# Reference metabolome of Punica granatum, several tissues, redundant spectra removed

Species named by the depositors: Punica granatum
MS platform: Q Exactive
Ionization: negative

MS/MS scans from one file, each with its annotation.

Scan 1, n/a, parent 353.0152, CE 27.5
265.0357:14 [C12H9O7- (loss of C2O4)] 247.0248:67 [C12H7O6- (loss of C2H2O5)] 221.0456:100 [C11H9O5- (loss of C3O6)] 203.0352:46 [C11H7O4- (loss of C3H2O7)] 192.0067:20 177.0557:43 175.0403:44 [C10H7O3- (loss of C4H2O8)] 162.0325:24 [C9H6O3-•] 159.0452:21 [C10H7O2- (loss of C4H2O9)] 149.0612:22
Annotation: C14H9O11-; most likely C14H10O11 as [M-H]-. No structure assigned.
Chance of each structure for C14H10O11 [M-H]-: O=C(O)C=C(C(=O)O)C1c2c(cc(O)c(O)c2O)C(=O)OC1C(=O)O (in silico), p=0.09; Dehydrohexahydroxydiphenic acid, O=C(O)C1=CC(=O)C2(O)Oc3c(O)c(O)cc(C(=O)O)c3C1C2(O)O, p=0.04; none of these, p=0.87

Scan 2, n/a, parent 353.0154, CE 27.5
265.0360:35 [C12H9O7- (loss of C2O4)] 247.0252:57 [C12H7O6- (loss of C2H2O5)] 221.0458:100 [C11H9O5- (loss of C3O6)] 203.0352:43 [C11H7O4- (loss of C3H2O7)] 177.0560:97 175.0402:50 [C10H7O3- (loss of C4H2O8)] 162.0326:21 [C9H6O3-•] 159.0453:28 [C10H7O2- (loss of C4H2O9)] 149.0610:43 131.0507:13
Annotation: C14H9O11-; most likely C14H10O11 as [M-H]-. No structure assigned.
Chance of each structure for C14H10O11 [M-H]-: O=C(O)C=C(C(=O)O)C1c2c(cc(O)c(O)c2O)C(=O)OC1C(=O)O (in silico), p=0.09; Dehydrohexahydroxydiphenic acid, O=C(O)C1=CC(=O)C2(O)Oc3c(O)c(O)cc(C(=O)O)c3C1C2(O)O, p=0.04; none of these, p=0.87

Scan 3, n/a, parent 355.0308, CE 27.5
337.0204:100 [C14H9O10- (loss of H2O)] 249.0406:44 [C12H9O6- (loss of C2H2O5)] 223.0613:16 [C11H11O5- (loss of C3O6)] 205.0508:59 [C11H9O4- (loss of C3H2O7)] 193.0144:40 [C9H5O5- (loss of C5H6O6)] 187.0404:17 [C11H7O3- (loss of C3H4O8)] 179.0716:71 163.0403:38 [C9H7O3- (loss of C5H4O8)] 161.0610:27 [C10H9O2- (loss of C4H2O9)] 138.0324:40 [C7H6O3-•]
Annotation: C14H12O11, seen as [M-H]-. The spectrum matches Chebulic acid, O=C(O)CC(C(=O)O)C1c2c(cc(O)c(O)c2O)C(=O)OC1C(=O)O (MSI level 2).

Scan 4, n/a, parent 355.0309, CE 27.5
337.0205:77 [C14H9O10- (loss of H2O)] 249.0406:40 [C12H9O6- (loss of C2H2O5)] 223.0615:21 [C11H11O5- (loss of C3O6)] 205.0508:53 [C11H9O4- (loss of C3H2O7)] 193.0143:43 [C9H5O5- (loss of C5H6O6)] 179.0715:100 163.0403:35 [C9H7O3- (loss of C5H4O8)] 161.0611:27 [C10H9O2- (loss of C4H2O9)] 138.0325:53 [C7H6O3-•] 133.0661:19
Annotation: C14H12O11, seen as [M-H]-. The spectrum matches Chebulic acid, O=C(O)CC(C(=O)O)C1c2c(cc(O)c(O)c2O)C(=O)OC1C(=O)O (MSI level 2).

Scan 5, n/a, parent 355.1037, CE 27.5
295.0826:8 [C14H15O7- (loss of C2H4O2)] 235.0614:9 [C12H11O5- (loss of C4H8O4)] 193.0506:21 [C10H9O4- (loss of C6H10O5)] 176.0443:6 175.0402:100 [C10H7O3- (loss of C6H12O6)] 160.0167:68 134.0375:12 [C8H6O2-•] 132.0218:15 71.0139:6 [C3H3O2-] 59.0139:12 [C2H3O2-]
Annotation: C16H19O9-; most likely C16H20O9 as [M-H]-. No structure assigned.
Chance of each structure for C16H20O9 [M-H]-: COc1cc(C=CC(=O)OC2C(O)OC(CO)C(O)C2O)ccc1O, p=0.47; HY-N2723, COc1cc(C=CC(=O)OCC2OC(O)C(O)C(O)C2O)ccc1O, p=0.04; Feruloyl Hexoside, COc1cc(C=CC(=O)OC2OC(CO)C(O)C(O)C2O)ccc1O, p=0.04; none of these, p=0.45

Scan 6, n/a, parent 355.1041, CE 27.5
355.1035:6 [C16H19O9- (precursor)] 217.0508:5 [C12H9O4- (loss of C4H10O5)] 193.0508:24 [C10H9O4- (loss of C6H10O5)] 176.0439:6 175.0402:100 [C10H7O3- (loss of C6H12O6)] 160.0168:65 134.0377:15 [C8H6O2-•] 132.0219:15 71.0138:5 [C3H3O2-] 59.0139:9 [C2H3O2-]
Annotation: C16H19O9-; most likely C16H20O9 as [M-H]-. No structure assigned.
Chance of each structure for C16H20O9 [M-H]-: COc1cc(C=CC(=O)OC2C(O)OC(CO)C(O)C2O)ccc1O, p=0.47; HY-N2723, COc1cc(C=CC(=O)OCC2OC(O)C(O)C(O)C2O)ccc1O, p=0.04; Feruloyl Hexoside, COc1cc(C=CC(=O)OC2OC(CO)C(O)C(O)C2O)ccc1O, p=0.04; none of these, p=0.45

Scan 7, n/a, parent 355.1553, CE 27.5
355.1552:100 [C21H23O5- (precursor)] 297.1131:9 [C18H17O4- (loss of C3H6O)] 284.1013:11 283.0978:100 [C17H15O4- (loss of C4H8O)] 177.0195:9 [C9H5O4- (loss of C12H18O)] 173.0611:11 [C11H9O2- (loss of C10H14O3)] 164.0485:9 151.0402:31 [C8H7O3-] 123.0451:9 [C7H7O2-] 107.0506:7 [C7H7O-]
Annotation: C21H23O5-; most likely C21H24O5 as [M-H]-. No structure assigned.
Chance of each structure for C21H24O5 [M-H]-: Cc1c(O)c2c(c(C(=O)CCc3ccccc3)c1O)OC(C)(C)C(O)C2, p=0.44; Cc1c(O)c(C(=O)CCc2ccccc2)c(O)c2c1OC(C)(C)C(O)C2 (in silico), p=0.05; none of these, p=0.51

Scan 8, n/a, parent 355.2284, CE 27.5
355.2283:100 [C23H31O3- (precursor)] 340.2046:86 [C22H28O3-•] 337.2176:44 [C23H29O2- (loss of H2O)] 298.1578:50 [C19H22O3-•] 179.1080:72 [C11H15O2- (loss of C12H16O)] 178.0999:20 [C11H14O2-•] 177.0924:63 [C11H13O2- (loss of C12H18O)] 164.0846:15 [C10H12O2-•] 163.1131:48 [C11H15O- (loss of C12H16O2)] 135.0455:26 [C8H7O2-]
Annotation: C23H31O3-; most likely C23H32O3 as [M-H]-. No structure assigned.

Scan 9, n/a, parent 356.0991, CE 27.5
356.0987:8 [C15H18NO9- (precursor)] 296.0788:4 236.0567:4 [C11H10NO5- (loss of C4H8O4)] 194.0460:28 [C9H8NO4- (loss of C6H10O5)] 192.0669:7 [C10H10NO3- (loss of C5H8O6)] 164.0720:10 [C9H10NO2- (loss of C6H8O7)] 150.0562:51 [C8H8NO2-] 108.0820:6 [C7H10N-] 107.0698:4 106.0664:100 [C7H8N-]
Annotation: C15H18NO9-; most likely C15H19NO9 as [M-H]-. No structure assigned.

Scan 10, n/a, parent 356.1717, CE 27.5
326.9779:21 299.9905:9 192.9583:8 121.0296:20 [C7H5O2-] 61.9884:100 59.0139:11 [C2H3O2-]
Annotation: Ion formula C17H26NO7-; adduct and structure open.

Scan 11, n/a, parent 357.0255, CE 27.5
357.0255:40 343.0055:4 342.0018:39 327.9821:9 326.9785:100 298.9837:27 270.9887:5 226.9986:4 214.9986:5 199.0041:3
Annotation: C17H9O9-; most likely C17H10O9 as [M-H]-. No structure assigned.

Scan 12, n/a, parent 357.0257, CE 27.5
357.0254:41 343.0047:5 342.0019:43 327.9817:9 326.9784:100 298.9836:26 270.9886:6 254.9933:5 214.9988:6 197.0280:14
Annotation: C17H9O9-; most likely C17H10O9 as [M-H]-. No structure assigned. Likely class: Tannins.

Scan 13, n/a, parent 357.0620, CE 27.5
357.0621:32 [C18H13O8- (precursor)] 326.9782:3 313.0721:8 [C17H13O6- (loss of CO2)] 225.0562:6 [C14H9O3- (loss of C4H4O5)] 181.0662:6 [C13H9O- (loss of C5H4O7)] 122.0330:4 121.0297:100 [C7H5O2-]
Annotation: C18H13O8-; most likely C18H14O8 as [M-H]-. No structure assigned.
Chance of each structure for C18H14O8 [M-H]-: 4-[2-(4-carboxybenzoyl)oxyethoxycarbonyl]benzoic acid, O=C(O)c1ccc(C(=O)OCCOC(=O)c2ccc(C(=O)O)cc2)cc1, p=0.30; 3-[2-(3-carboxybenzoyl)oxyethoxycarbonyl]benzoic acid, O=C(O)c1cccc(C(=O)OCCOC(=O)c2cccc(C(=O)O)c2)c1, p=0.05; none of these, p=0.65

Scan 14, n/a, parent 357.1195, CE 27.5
357.1191:9 [C16H21O9- (precursor)] 209.0455:19 [C10H9O5- (loss of C6H12O4)] 195.0668:10 [C10H11O4- (loss of C6H10O5)] 191.0352:11 [C10H7O4- (loss of C6H14O5)] 161.0454:7 [C6H9O5- (loss of C10H12O4)] 151.0746:5 150.0688:100 [C9H10O2-•] 135.0454:68 [C8H7O2-] 71.0140:10 [C3H3O2-] 59.0139:19 [C2H3O2-]
Annotation: C16H21O9-; most likely C16H22O9 as [M-H]-. No structure assigned.

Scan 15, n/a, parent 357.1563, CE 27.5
165.0922:16 [C10H13O2- (loss of C7H12O6)] 161.0457:49 [C6H9O5- (loss of C11H16O3)] 113.0246:36 [C5H5O3-] 101.0245:55 [C4H5O3-] 99.0089:13 [C4H3O3-] 89.0245:12 [C3H5O3-] 85.0296:40 [C4H5O2-] 73.0295:26 [C3H5O2-] 71.0139:100 [C3H3O2-] 59.0139:29 [C2H3O2-]
Annotation: C17H25O8-; most likely C17H26O8 as [M-H]-. No structure assigned.

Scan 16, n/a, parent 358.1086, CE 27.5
358.1075:4 [C22H16NO4- (precursor)] 300.9980:4 160.0401:7 [C9H6NO2- (loss of C13H10O2)] 151.0361:4 150.0324:100 [C8H6O3-•] 137.0248:5 [C7H5O3-] 122.0378:10 [C7H6O2-•] 121.0298:18 [C7H5O2-] 109.0297:17 [C6H5O2-] 95.0140:10 [C5H3O2-]
Annotation: C22H16NO4- fits the precursor and fragments; [M-H]- of C22H17NO4. Structure not assigned.

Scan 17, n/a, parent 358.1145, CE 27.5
358.1146:23 [C15H20NO9- (precursor)] 213.0279:3 197.0652:6 196.0617:100 [C9H10NO4- (loss of C6H10O5)] 195.0541:3 181.0382:2 166.0636:3 151.0400:2
Annotation: Tentative composition C15H20NO9-.

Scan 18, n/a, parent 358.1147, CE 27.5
358.1149:7 [C15H20NO9- (precursor)] 298.0927:6 238.0721:9 [C11H12NO5- (loss of C4H8O4)] 196.0617:54 [C9H10NO4- (loss of C6H10O5)] 194.0824:9 [C10H12NO3- (loss of C5H8O6)] 166.0875:17 [C9H12NO2- (loss of C6H8O7)] 152.0720:70 [C8H10NO2-] 109.0854:4 108.0821:100 [C7H10N-] 59.0138:3
Annotation: Ion formula C15H20NO9-; adduct and structure open.

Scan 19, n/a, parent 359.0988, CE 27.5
359.0986:4 [C15H19O10- (precursor)] 198.0492:6 197.0457:100 [C9H9O5- (loss of C6H10O5)] 182.0223:41 [C8H6O5-•] 166.9987:13 153.0559:20 [C8H9O3-] 139.0360:2 138.0324:49 [C7H6O3-•] 123.0089:44 95.0141:3
Annotation: C15H19O10-; most likely C15H20O10 as [M-H]-. No structure assigned. Likely class: Tannins.

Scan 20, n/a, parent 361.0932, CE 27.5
361.0932:100 [C18H17O8- (precursor)] 315.0874:12 [C17H15O6- (loss of CH2O2)] 299.0926:19 [C17H15O5- (loss of CH2O3)] 281.0823:11 [C17H13O4- (loss of CH4O4)] 253.0874:17 [C16H13O3- (loss of C2H4O5)] 241.0874:10 [C15H13O3- (loss of C3H4O5)] 237.0923:17 [C16H13O2- (loss of C2H4O6)] 225.0923:18 [C15H13O2- (loss of C3H4O6)] 120.9966:8 72.9932:24 [C2HO3-]
Annotation: Ion formula C18H17O8-; adduct and structure open.

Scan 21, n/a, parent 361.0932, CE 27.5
361.0933:100 [C18H17O8- (precursor)] 343.0825:52 [C18H15O7- (loss of H2O)] 315.0876:73 [C17H15O6- (loss of CH2O2)] 281.0824:28 [C17H13O4- (loss of CH4O4)] 253.0871:40 [C16H13O3- (loss of C2H4O5)] 237.0924:38 [C16H13O2- (loss of C2H4O6)] 235.0763:11 [C16H11O2- (loss of C2H6O6)] 225.0927:16 [C15H13O2- (loss of C3H4O6)] 219.0818:20 [C16H11O- (loss of C2H6O7)] 72.9932:23 [C2HO3-]
Annotation: Ion formula C18H17O8-; adduct and structure open.

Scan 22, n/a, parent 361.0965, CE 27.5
361.0965:100 [C15H21O8S- (precursor)] 281.1395:19 [C15H21O5- (loss of SO3)] 237.1497:15 [C14H21O3- (loss of CO5S)] 201.1285:4 [C14H17O- (loss of CH4O7S)] 189.1285:4 [C13H17O- (loss of C2H4O7S)] 171.1182:12 [C13H15- (loss of C2H6O8S)] 145.0296:5 [C9H5O2-] 123.0817:12 [C8H11O-] 96.9602:54 [HO4S-] 87.0089:5 [C3H3O3-]
Annotation: C15H21O8S-; most likely C15H22O8S as [M-H]-. No structure assigned.

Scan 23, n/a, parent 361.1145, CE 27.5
199.0616:7 [C9H11O5- (loss of C6H10O5)] 181.0509:16 [C9H9O4- (loss of C6H12O6)] 137.0610:100 [C8H9O2-] 122.0376:21 [C7H6O2-•] 119.0352:9 [C4H7O4-] 111.0817:10 [C7H11O-] 101.0247:9 [C4H5O3-] 89.0246:18 [C3H5O3-] 71.0139:14 [C3H3O2-] 59.0139:24 [C2H3O2-]
Annotation: C15H21O10-; most likely C15H22O10 as [M-H]-. No structure assigned.

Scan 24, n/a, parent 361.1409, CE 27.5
361.1406:24 [C18H21N2O6- (precursor)] 343.1302:100 [C18H19N2O5- (loss of H2O)] 331.1296:24 [C17H19N2O5- (loss of CH2O)] 311.1042:49 [C17H15N2O4- (loss of CH6O2)] 267.1141:32 [C16H15N2O2- (loss of C2H6O4)] 221.0693:20 [C11H11NO4-•] 189.0434:73 [C10H7NO3-•] 161.0484:26 [C9H7NO2-•] 160.0406:54 [C9H6NO2-] 145.0535:18 [C9H7NO-•]
Annotation: Ion formula C18H21N2O6-; adduct and structure open.

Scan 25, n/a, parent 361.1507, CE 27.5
241.1085:6 [C12H17O5- (loss of C4H8O4)] 200.1012:5 199.0977:89 [C10H15O4- (loss of C6H10O5)] 156.1112:5 155.1080:100 [C9H15O2-] 137.0973:11 [C9H13O-] 113.0247:2 87.0453:2 73.0296:3 59.0139:3
Annotation: Ion formula C16H25O9-; adduct and structure open.

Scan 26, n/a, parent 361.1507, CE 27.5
211.0978:8 [C11H15O4- (loss of C5H10O5)] 161.0458:18 [C6H9O5-] 121.0660:8 [C8H9O-] 113.0246:8 [C5H5O3-] 101.0246:11 [C4H5O3-] 96.9602:16 87.0089:10 [C3H3O3-] 85.0295:8 [C4H5O2-] 71.0138:19 [C3H3O2-] 59.0139:100 [C2H3O2-]
Annotation: Ion formula C16H25O9-; adduct and structure open.

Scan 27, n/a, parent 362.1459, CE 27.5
300.9993:27 275.0196:6 247.0254:6 191.0350:5 [C10H7O4- (loss of C5H17NO5)] 189.0195:5 140.0720:72 [C7H10NO2-] 96.9602:13 74.9912:5 71.0139:5 [C3H3O2-] 59.0139:100 [C2H3O2-]
Annotation: Ion formula C15H24NO9-; adduct and structure open.

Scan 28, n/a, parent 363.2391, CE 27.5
363.2389:37 [C18H35O7- (precursor)] 161.0457:40 [C6H9O5-] 113.0246:47 [C5H5O3-] 101.0245:100 [C4H5O3-] 99.0089:17 [C4H3O3-] 85.0296:53 [C4H5O2-] 83.0140:21 [C4H3O2-] 73.0295:41 [C3H5O2-] 71.0139:93 [C3H3O2-] 59.0139:55 [C2H3O2-]
Annotation: C18H35O7-; most likely C18H36O7 as [M-H]-. No structure assigned.

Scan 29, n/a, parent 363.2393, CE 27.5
363.2392:39 [C18H35O7- (precursor)] 161.0456:32 [C6H9O5-] 113.0246:38 [C5H5O3-] 101.0245:100 [C4H5O3-] 99.0089:15 [C4H3O3-] 85.0296:50 [C4H5O2-] 83.0140:22 [C4H3O2-] 73.0295:37 [C3H5O2-] 71.0139:90 [C3H3O2-] 59.0139:50 [C2H3O2-]
Annotation: C18H35O7-; most likely C18H36O7 as [M-H]-. No structure assigned.

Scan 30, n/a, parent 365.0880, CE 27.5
365.0879:45 [C17H17O9- (precursor)] 213.0554:3 [C13H9O3- (loss of C4H8O6)] 203.0317:9 202.0273:100 [C11H6O4-•] 201.0557:3 [C12H9O3- (loss of C5H8O6)] 159.0453:5 [C10H7O2-] 158.0374:16 [C10H6O2-•] 59.0138:27
Annotation: 1-hydroxy-4-[(2S,3R,4S,5S,6R)-3,4,5-trihydroxy-6-(hydroxymethyl)oxan-2-yl]oxynaphthalene-2-carboxylic acid, C17H18O9, [M-H]-, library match (level 2). SMILES O=C(O)c1cc(OC2OC(CO)C(O)C(O)C2O)c2ccccc2c1O No standard was run, so an isomer is possible.

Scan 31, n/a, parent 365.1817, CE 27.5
365.1807:3 [C16H29O9- (precursor)] 305.1605:11 [C14H25O7- (loss of C2H4O2)] 161.0457:14 [C6H9O5-] 113.0246:4 101.0245:7 [C4H5O3-] 85.0297:5 [C4H5O2-] 73.0295:3 71.0139:9 [C3H3O2-] 69.9848:2 59.0139:100 [C2H3O2-]
Annotation: Ion formula C16H29O9-; adduct and structure open.

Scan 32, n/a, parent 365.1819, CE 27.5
305.1609:9 [C14H25O7- (loss of C2H4O2)] 161.0455:5 [C6H9O5-] 113.0250:2 101.0246:5 [C4H5O3-] 85.0297:3 71.0139:6 [C3H3O2-] 59.0139:100 [C2H3O2-]
Annotation: Ion formula C16H29O9-; adduct and structure open.

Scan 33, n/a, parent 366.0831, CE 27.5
366.0831:18 [C16H16NO9- (precursor)] 204.0303:5 [C10H6NO4- (loss of C6H10O5)] 161.0439:5 160.0405:100 [C9H6NO2-] 116.0508:3
Annotation: C16H16NO9-; most likely C16H17NO9 as [M-H]-. No structure assigned.
Chance of each structure for C16H17NO9 [M-H]-: Xanthurenate-8-O-glucoside, O=C(O)c1cc(O)c2cccc(OC3OC(CO)C(O)C(O)C3O)c2n1, p=0.35; Zeanoside B, O=C(O)c1cc(=O)[nH]c2c(OC3OC(CO)C(O)C(O)C3O)cccc12, p=0.16; O=C(O)c1cc(OC2OC(CO)C(O)C(O)C2O)nc2c(O)cccc12 (in silico), p=0.03; none of these, p=0.46

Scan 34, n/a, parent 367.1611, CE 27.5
367.1613:71 [C15H27O10- (precursor)] 300.9993:17 235.1188:100 [C10H19O6- (loss of C5H8O4)] 161.0458:17 [C6H9O5-] 113.0246:19 [C5H5O3-] 101.0245:52 [C4H5O3-] 85.0296:25 [C4H5O2-] 73.0296:26 [C3H5O2-] 71.0139:44 [C3H3O2-] 59.0139:35 [C2H3O2-]
Annotation: Ion formula C15H27O10-; adduct and structure open.

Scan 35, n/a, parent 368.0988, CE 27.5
368.0984:6 [C16H18NO9- (precursor)] 161.0458:5 [C6H9O5-] 145.0495:6 144.0457:100 [C9H6NO-] 119.0351:14 [C4H7O4-] 113.0246:9 [C5H5O3-] 101.0245:15 [C4H5O3-] 89.0246:34 [C3H5O3-] 71.0139:24 [C3H3O2-] 59.0139:44 [C2H3O2-]
Annotation: C16H18NO9-; most likely C16H19NO9 as [M-H]-. No structure assigned.
Chance of each structure for C16H19NO9 [M-H]-: O=C(O)CC1(OC2OC(CO)C(O)C(O)C2O)C(=O)Nc2ccccc21, p=0.34; none of these, p=0.66

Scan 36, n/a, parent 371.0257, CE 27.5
371.0264:28 [C14H11O12- (precursor)] 353.0150:47 [C14H9O11- (loss of H2O)] 265.0354:36 [C12H9O7- (loss of C2H2O5)] 247.0249:100 [C12H7O6- (loss of C2H4O6)] 221.0457:77 [C11H9O5- (loss of C3H2O7)] 203.0356:65 [C11H7O4- (loss of C3H4O8)] 178.0275:38 [C9H6O4-•] 177.0559:49 [C10H9O3- (loss of C4H2O9)] 175.0400:63 [C10H7O3- (loss of C4H4O9)] 151.0401:33 [C8H7O3-]
Annotation: C14H11O12-; most likely C14H12O12 as [M-H]-. No structure assigned.

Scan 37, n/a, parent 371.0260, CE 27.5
371.0258:24 [C14H11O12- (precursor)] 353.0154:36 [C14H9O11- (loss of H2O)] 265.0355:32 [C12H9O7- (loss of C2H2O5)] 247.0248:100 [C12H7O6- (loss of C2H4O6)] 221.0457:47 [C11H9O5- (loss of C3H2O7)] 203.0352:57 [C11H7O4- (loss of C3H4O8)] 178.0273:43 [C9H6O4-•] 177.0558:39 [C10H9O3- (loss of C4H2O9)] 175.0402:52 [C10H7O3- (loss of C4H4O9)] 151.0403:33 [C8H7O3-]
Annotation: C14H11O12-; most likely C14H12O12 as [M-H]-. No structure assigned.

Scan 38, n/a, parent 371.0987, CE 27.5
371.0985:6 [C16H19O10- (precursor)] 210.0491:7 209.0457:100 [C10H9O5- (loss of C6H10O5)] 192.0390:3 191.0352:43 [C10H7O4- (loss of C6H12O6)] 163.0407:2 147.0454:16 [C9H7O2-] 119.0505:4 103.0555:2 72.9932:12 [C2HO3-]
Annotation: C16H19O10-; most likely C16H20O10 as [M-H]-. No structure assigned.
